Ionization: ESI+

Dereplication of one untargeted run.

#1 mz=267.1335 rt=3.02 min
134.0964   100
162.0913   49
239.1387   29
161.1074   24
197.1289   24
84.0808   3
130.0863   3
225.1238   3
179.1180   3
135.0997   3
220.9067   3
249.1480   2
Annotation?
Likely formula C13H18N2O4 ([M+H]+, ion C13H19N2O4+). Class: Carboxylic acids and derivatives.
Chance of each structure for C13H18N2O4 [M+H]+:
- CC(=O)NC(CCCCn1cccc1C=O)C(=O)O (in silico) 0.19
- none of these 0.81
Peak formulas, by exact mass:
- 134.0964: C9H12N+
- 161.1074: C10H13N2+
- 162.0913: C10H12NO+
- 197.1289: C10H17N2O2+
- 239.1387: C12H19N2O3+

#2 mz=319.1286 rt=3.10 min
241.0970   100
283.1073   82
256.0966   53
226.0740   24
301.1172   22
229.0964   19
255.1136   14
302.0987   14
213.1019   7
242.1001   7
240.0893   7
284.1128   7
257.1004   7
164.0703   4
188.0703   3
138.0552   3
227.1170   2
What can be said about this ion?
Likely formula C16H18N2O5 ([M+H]+, ion C16H19N2O5+).
Chance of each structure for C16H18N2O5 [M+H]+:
- C=CC1=C(C)C(=O)NC1(O)C=C1NC(=O)C(CCC(=O)O)=C1C 0.19
- C=CC1=C(C)C(=O)NC1=CC1(O)NC(=O)C(CCC(=O)O)=C1C 0.08
- C=CC1=C(C)C(O)(C=C2NC(=O)C(CCC(=O)O)=C2C)NC1=O 0.06
- none of these 0.67
Peak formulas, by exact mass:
- 213.1019: C13H13N2O+
- 226.0740: C13H10N2O2+•
- 229.0964: C13H13N2O2+
- 241.0970: C14H13N2O2+
- 255.1136: C15H15N2O2+
- 256.0966: C15H14NO3+
- 283.1073: C16H15N2O3+
- 301.1172: C16H17N2O4+

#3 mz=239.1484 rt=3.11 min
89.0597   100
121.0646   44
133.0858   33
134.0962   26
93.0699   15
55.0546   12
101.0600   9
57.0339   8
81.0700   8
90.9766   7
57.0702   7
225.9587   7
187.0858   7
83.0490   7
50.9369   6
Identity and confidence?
Likely formula C10H22O6 ([M+H]+, ion C10H23O6+).
Chance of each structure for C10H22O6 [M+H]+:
- pentaethylene glycol, OCCOCCOCCOCCOCCO 0.46
- COCC(O)COCCOCC(O)COC 0.05
- none of these 0.49
Peak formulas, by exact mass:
- 55.0546: C4H7+
- 57.0339: C3H5O+
- 57.0702: C4H9+
- 81.0700: C6H9+
- 83.0490: C5H7O+
- 89.0597: C4H9O2+
- 93.0699: C7H9+
- 101.0600: C5H9O2+
- 121.0646: C8H9O+
- 133.0858: C6H13O3+
